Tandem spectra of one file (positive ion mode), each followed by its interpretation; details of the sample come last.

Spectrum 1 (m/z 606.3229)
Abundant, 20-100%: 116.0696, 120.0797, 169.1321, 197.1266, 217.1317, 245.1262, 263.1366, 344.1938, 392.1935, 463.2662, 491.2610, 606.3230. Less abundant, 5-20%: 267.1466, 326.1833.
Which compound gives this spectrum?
C33H44N5O6+; most likely C33H43N5O6 as [M+H]+. No structure assigned. RT 2.9 min.
Possible structures for C33H43N5O6 [M+H]+ (probability): CC(C)C(N)C(=O)N1CCCC1C(=O)NC(Cc1ccccc1)C(=O)NC(Cc1ccccc1)C(=O)N1CCCC1C(=O)O (in silico): 22%; none of these: 78%
Annotated peaks: 116.0696 C5H10NO2+; 120.0797 C8H10N+; 169.1321 C9H17N2O+; 197.1266 C10H17N2O2+; 217.1317 C13H17N2O+; 245.1262 C14H17N2O2+; 263.1366 C14H19N2O3+; 267.1466 C17H19N2O+; 326.1833 C19H24N3O2+; 344.1938 C19H26N3O3+; 392.1935 C23H26N3O3+; 463.2662 C27H35N4O3+; 491.2610 C28H35N4O4+; 606.3230 C33H44N5O6+ (precursor)

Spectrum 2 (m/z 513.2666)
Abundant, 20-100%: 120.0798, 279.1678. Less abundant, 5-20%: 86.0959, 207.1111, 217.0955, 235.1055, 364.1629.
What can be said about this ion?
C27H37N4O6+; most likely C27H36N4O6 as [M+H]+. No structure assigned. Class: Polypeptides. RT 2.9 min.
Possible structures for C27H36N4O6 [M+H]+ (probability): CC(C)CC(NC(=O)C(Cc1ccccc1)NC(=O)C(CO)NC(=O)C(N)Cc1ccccc1)C(=O)O (in silico): 7%; CCC(C)C(NC(=O)C(Cc1ccccc1)NC(=O)C(CO)NC(=O)C(N)Cc1ccccc1)C(=O)O (in silico): 3%; none of these: 90%
Annotated peaks: 86.0959 C5H12N+; 120.0798 C8H10N+; 207.1111 C11H15N2O2+; 217.0955 C12H13N2O2+; 235.1055 C12H15N2O3+; 279.1678 C15H23N2O3+; 364.1629 C21H22N3O3+

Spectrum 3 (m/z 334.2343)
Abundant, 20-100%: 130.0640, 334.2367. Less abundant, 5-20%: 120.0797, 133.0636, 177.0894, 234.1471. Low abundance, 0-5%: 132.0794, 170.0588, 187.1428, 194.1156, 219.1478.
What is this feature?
C20H32NO3+; most likely C20H31NO3 as [M+H]+. No structure assigned. RT 2.9 min.
Annotated peaks: 120.0797 C8H10N+; 130.0640 C9H8N+; 132.0794 C9H10N+; 133.0636 C9H9O+; 170.0588 C11H8NO+; 177.0894 C11H13O2+; 194.1156 C11H16NO2+; 234.1471 C14H20NO2+; 334.2367 C20H32NO3+ (precursor)

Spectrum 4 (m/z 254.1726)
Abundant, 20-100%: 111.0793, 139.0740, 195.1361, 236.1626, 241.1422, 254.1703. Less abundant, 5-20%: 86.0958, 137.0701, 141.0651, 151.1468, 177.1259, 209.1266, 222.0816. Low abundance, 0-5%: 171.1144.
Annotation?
No confident match or formula. RT 2.9 min.

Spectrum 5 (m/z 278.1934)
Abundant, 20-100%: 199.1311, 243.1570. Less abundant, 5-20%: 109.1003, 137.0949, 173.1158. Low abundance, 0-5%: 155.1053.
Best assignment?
Ion formula C13H28NO5+; adduct and structure open. RT 3.0 min.
Annotated peaks: 109.1003 C8H13+; 137.0949 C9H13O+; 173.1158 C9H17O3+; 199.1311 C11H19O3+ loss of C2H9NO2; 243.1570 C13H23O4+ loss of H2O + NH3

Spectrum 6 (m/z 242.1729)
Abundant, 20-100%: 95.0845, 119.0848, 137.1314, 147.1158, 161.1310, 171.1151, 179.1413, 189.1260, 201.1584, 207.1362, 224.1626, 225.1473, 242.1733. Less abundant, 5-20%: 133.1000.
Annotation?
Ion formula C13H24NO3+; adduct and structure open. RT 3.0 min.
Annotated peaks: 95.0845 C7H11+; 119.0848 C9H11+; 133.1000 C10H13+; 137.1314 C10H17+; 147.1158 C11H15+ loss of C2H9NO3; 161.1310 C12H17+ loss of CH7NO3; 171.1151 C13H15+ loss of H9NO3; 179.1413 C12H19O+ loss of CH5NO2; 189.1260 C13H17O+ loss of 2 H2O + NH3; 207.1362 C13H19O2+ loss of H2O + NH3; 224.1626 C13H22NO2+ loss of H2O; 225.1473 C13H21O3+ loss of NH3; 242.1733 C13H24NO3+ (precursor)

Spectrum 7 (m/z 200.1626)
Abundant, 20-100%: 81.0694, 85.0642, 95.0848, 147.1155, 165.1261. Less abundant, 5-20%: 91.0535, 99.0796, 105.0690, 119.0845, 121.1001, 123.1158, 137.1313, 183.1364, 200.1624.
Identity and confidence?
Ion formula C11H22NO2+; adduct and structure open. RT 3.0 min.
Annotated peaks: 81.0694 C6H9+; 85.0642 C5H9O+; 91.0535 C7H7+; 95.0848 C7H11+; 99.0796 C6H11O+; 105.0690 C8H9+ loss of C3H13NO2; 119.0845 C9H11+ loss of C2H11NO2; 121.1001 C9H13+ loss of C2H9NO2; 123.1158 C9H15+ loss of C2H7NO2; 137.1313 C10H17+ loss of CH5NO2; 147.1155 C11H15+ loss of 2 H2O + NH3; 165.1261 C11H17O+ loss of H2O + NH3; 183.1364 C11H19O2+ loss of NH3; 200.1624 C11H22NO2+ (precursor)

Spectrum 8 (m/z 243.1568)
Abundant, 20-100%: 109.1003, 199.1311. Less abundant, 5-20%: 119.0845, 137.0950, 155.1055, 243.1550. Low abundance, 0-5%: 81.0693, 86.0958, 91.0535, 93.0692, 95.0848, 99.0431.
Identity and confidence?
Ion formula C13H23O4+; adduct and structure open. RT 3.0 min.
Possible structures for C13H22O4 [M+H]+ (probability): ethenyl 8-(1,3-dioxolan-2-yl)octanoate, C=COC(=O)CCCCCCCC1OCCO1: 26%; C=COCCOC(=O)CCCCCCCC=O (in silico): 7%; O=C1CCCCCCC=COCCOCCO1 (in silico): 4%; none of these: 63%
Annotated peaks: 81.0693 C6H9+; 109.1003 C8H13+; 119.0845 C9H11+; 137.0950 C9H13O+; 155.1055 C9H15O2+ loss of C4H8O2; 199.1311 C11H19O3+ loss of C2H4O; 243.1550 C13H23O4+ (precursor)

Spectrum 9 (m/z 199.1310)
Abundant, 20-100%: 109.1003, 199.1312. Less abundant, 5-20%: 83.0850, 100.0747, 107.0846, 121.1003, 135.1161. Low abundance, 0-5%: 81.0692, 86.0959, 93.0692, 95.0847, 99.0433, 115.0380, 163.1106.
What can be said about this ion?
Formula only (level 4): ion C11H19O3+; adduct uncertain. Possibly an in-source product of scan 5. RT 3.0 min.
Annotated peaks: 81.0692 C6H9+; 83.0850 C6H11+; 93.0692 C7H9+; 95.0847 C7H11+; 99.0433 C5H7O2+; 107.0846 C8H11+ loss of C3H8O3; 109.1003 C8H13+ loss of C3H6O3; 115.0380 C5H7O3+ loss of C6H12; 121.1003 C9H13+ loss of C2H6O3; 135.1161 C10H15+ loss of CH2O2 + H2O; 163.1106 C11H15O+ loss of 2 H2O; 199.1312 C11H19O3+ (precursor)

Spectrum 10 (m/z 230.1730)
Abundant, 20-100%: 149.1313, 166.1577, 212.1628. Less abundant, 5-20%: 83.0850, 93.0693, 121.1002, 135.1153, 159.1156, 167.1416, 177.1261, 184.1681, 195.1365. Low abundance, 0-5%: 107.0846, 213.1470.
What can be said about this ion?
C12H24NO3+; most likely C12H23NO3 as [M+H]+. No structure assigned. RT 3.1 min.
Possible structures for C12H23NO3 [M+H]+ (probability): 12-amino-12-oxododecanoic acid, NC(=O)CCCCCCCCCCC(=O)O (in silico): 21%; none of these: 79%
Annotated peaks: 83.0850 C6H11+; 93.0693 C7H9+; 107.0846 C8H11+; 121.1002 C9H13+; 135.1153 C10H15+ loss of C2H9NO3; 149.1313 C11H17+ loss of CH7NO3; 159.1156 C12H15+ loss of H9NO3; 166.1577 C11H20N+ loss of CH2O2 + H2O; 167.1416 C11H19O+ loss of CH5NO2; 177.1261 C12H17O+ loss of 2 H2O + NH3; 184.1681 C11H22NO+ loss of CH2O2; 195.1365 C12H19O2+ loss of H2O + NH3; 212.1628 C12H22NO2+ loss of H2O; 213.1470 C12H21O3+ loss of NH3

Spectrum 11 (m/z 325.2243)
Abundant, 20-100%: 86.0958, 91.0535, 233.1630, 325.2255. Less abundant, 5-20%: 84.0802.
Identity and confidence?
[M]+ of Denatonium (C21H29N2O); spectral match. CC[N+](CC)(CC(=O)Nc1c(C)cccc1C)Cc1ccccc1. RT 3.1 min.
Annotated peaks: 84.0802 C5H10N+; 86.0958 C5H12N+; 91.0535 C7H7+ benzyl/tropylium; 233.1630 C14H21N2O+ loss of C7H8; 325.2255 C21H29N2O+ (precursor)

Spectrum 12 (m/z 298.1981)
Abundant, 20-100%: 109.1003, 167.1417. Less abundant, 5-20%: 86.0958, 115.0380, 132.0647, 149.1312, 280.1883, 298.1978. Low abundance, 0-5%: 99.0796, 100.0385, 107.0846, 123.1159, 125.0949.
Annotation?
Tentative composition C16H28NO4+. RT 3.1 min.
Annotated peaks: 86.0958 C5H12N+; 99.0796 C6H11O+; 100.0385 C4H6NO2+; 109.1003 C8H13+; 115.0380 C5H7O3+; 132.0647 C5H10NO3+; 149.1312 C11H17+; 167.1417 C11H19O+; 280.1883 C16H26NO3+ loss of H2O; 298.1978 C16H28NO4+ (precursor)

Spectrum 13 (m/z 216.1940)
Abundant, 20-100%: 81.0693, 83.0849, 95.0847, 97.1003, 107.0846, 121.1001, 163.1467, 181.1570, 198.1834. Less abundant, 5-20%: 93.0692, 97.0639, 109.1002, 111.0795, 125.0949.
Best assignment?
Ion formula C12H26NO2+; adduct and structure open. RT 3.2 min.
Annotated peaks: 81.0693 C6H9+; 83.0849 C6H11+; 93.0692 C7H9+; 95.0847 C7H11+; 97.0639 C6H9O+; 97.1003 C7H13+; 107.0846 C8H11+; 109.1002 C8H13+; 111.0795 C7H11O+; 121.1001 C9H13+ loss of C3H13NO2; 163.1467 C12H19+ loss of 2 H2O + NH3; 181.1570 C12H21O+ loss of H2O + NH3; 198.1834 C12H24NO+ loss of H2O

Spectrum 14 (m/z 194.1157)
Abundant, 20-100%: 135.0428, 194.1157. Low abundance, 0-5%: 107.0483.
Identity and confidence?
Ion formula C11H16NO2+; adduct and structure open. RT 3.2 min.
Annotated peaks: 107.0483 C7H7O+ loss of C4H9NO; 135.0428 C8H7O2+ loss of C3H9N; 194.1157 C11H16NO2+ (precursor)

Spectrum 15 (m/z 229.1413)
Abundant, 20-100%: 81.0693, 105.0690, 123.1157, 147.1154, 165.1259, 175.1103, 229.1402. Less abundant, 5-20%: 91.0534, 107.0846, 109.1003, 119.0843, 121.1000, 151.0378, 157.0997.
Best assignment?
Level 3: C12H20O4 | [M+H]+ | FA 12:2;O2 or isomer. RT 3.2 min.
Annotated peaks: 81.0693 C6H9+; 91.0534 C7H7+; 105.0690 C8H9+; 107.0846 C8H11+; 109.1003 C8H13+; 119.0843 C9H11+; 121.1000 C9H13+; 123.1157 C9H15+; 147.1154 C11H15+ loss of CH6O4; 157.0997 C12H13+ loss of H8O4; 165.1259 C11H17O+ loss of CH2O2 + H2O; 175.1103 C12H15O+ loss of 3 H2O; 229.1402 C12H21O4+ (precursor)

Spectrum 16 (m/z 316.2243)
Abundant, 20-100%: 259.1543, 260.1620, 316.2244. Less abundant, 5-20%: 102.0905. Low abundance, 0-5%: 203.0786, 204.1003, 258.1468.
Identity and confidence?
Ion formula C20H30NO2+; adduct and structure open. RT 3.2 min.
Annotated peaks: 102.0905 C5H12NO+; 204.1003 C12H14NO2+; 258.1468 C16H20NO2+ loss of C4H10; 259.1543 C16H21NO2+•; 260.1620 C16H22NO2+ loss of C4H8; 316.2244 C20H30NO2+ (precursor)

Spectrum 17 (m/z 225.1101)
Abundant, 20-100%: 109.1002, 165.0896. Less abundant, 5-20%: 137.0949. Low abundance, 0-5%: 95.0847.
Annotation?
C12H17O4+; most likely C12H16O4 as [M+H]+. No structure assigned. RT 3.3 min.
Possible structures for C12H16O4 [M+H]+ (probability): COC(=O)C12CCC(C)(C(=O)C1=O)C2(C)C: 25%; CC(=O)OC1CC2C(=O)C(=O)C1(C)C2(C)C: 25%; methyl 5-methyl-2,6-dioxobicyclo[3.3.1]nonane-1-carboxylate, COC(=O)C12CCC(=O)C(C)(CCC1=O)C2: 12%; C=C(C)C1(C(=O)OC)CCC(=O)C(C)C1=O: 9%; none of these: 29%
Annotated peaks: 109.1002 C8H13+; 137.0949 C9H13O+ loss of C3H4O3; 165.0896 C10H13O2+ loss of C2H4O2

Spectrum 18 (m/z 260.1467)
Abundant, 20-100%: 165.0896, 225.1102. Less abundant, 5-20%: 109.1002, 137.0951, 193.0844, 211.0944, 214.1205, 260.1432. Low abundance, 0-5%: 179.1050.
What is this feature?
Ion formula C12H22NO5+; adduct and structure open. RT 3.3 min.
Annotated peaks: 109.1002 C8H13+; 137.0951 C9H13O+; 165.0896 C10H13O2+ loss of C2H9NO3; 193.0844 C11H13O3+ loss of CH9NO2; 211.0944 C11H15O4+ loss of CH7NO; 225.1102 C12H17O4+ loss of H2O + NH3

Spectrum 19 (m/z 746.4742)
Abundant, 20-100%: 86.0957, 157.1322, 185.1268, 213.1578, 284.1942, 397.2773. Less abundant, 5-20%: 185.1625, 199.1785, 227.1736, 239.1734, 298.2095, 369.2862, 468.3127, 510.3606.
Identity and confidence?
C38H64N7O8+; most likely C38H63N7O8 as [M+H]+. No structure assigned. Class: Polypeptides. RT 3.3 min.
Annotated peaks: 86.0957 C5H12N+; 157.1322 C8H17N2O+; 185.1268 C9H17N2O2+; 185.1625 C10H21N2O+; 199.1785 C11H23N2O+; 213.1578 C11H21N2O2+; 227.1736 C12H23N2O2+; 239.1734 C13H23N2O2+; 284.1942 C14H26N3O3+; 298.2095 C15H28N3O3+; 369.2862 C24H37N2O+; 468.3127 C23H42N5O5+; 510.3606 C26H48N5O5+

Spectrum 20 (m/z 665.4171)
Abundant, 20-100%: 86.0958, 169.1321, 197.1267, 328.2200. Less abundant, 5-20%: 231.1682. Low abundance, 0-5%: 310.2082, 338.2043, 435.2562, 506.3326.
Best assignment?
C33H57N6O8+; most likely C33H56N6O8 as [M+H]+. No structure assigned. Class: Polypeptides. RT 3.3 min.
Annotated peaks: 86.0958 C5H12N+; 169.1321 C9H17N2O+; 197.1267 C10H17N2O2+; 231.1682 C11H23N2O3+; 328.2200 C16H30N3O4+

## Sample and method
Sample origin: Homo sapiens
Acquired on: Q Exactive
Method: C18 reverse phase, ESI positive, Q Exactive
Clinical group: no disease reported
Material: tooth powder
Extract: methanol-water (1:1)
Study: phase2 1000 teeth
Keywords: Teeth, Stains
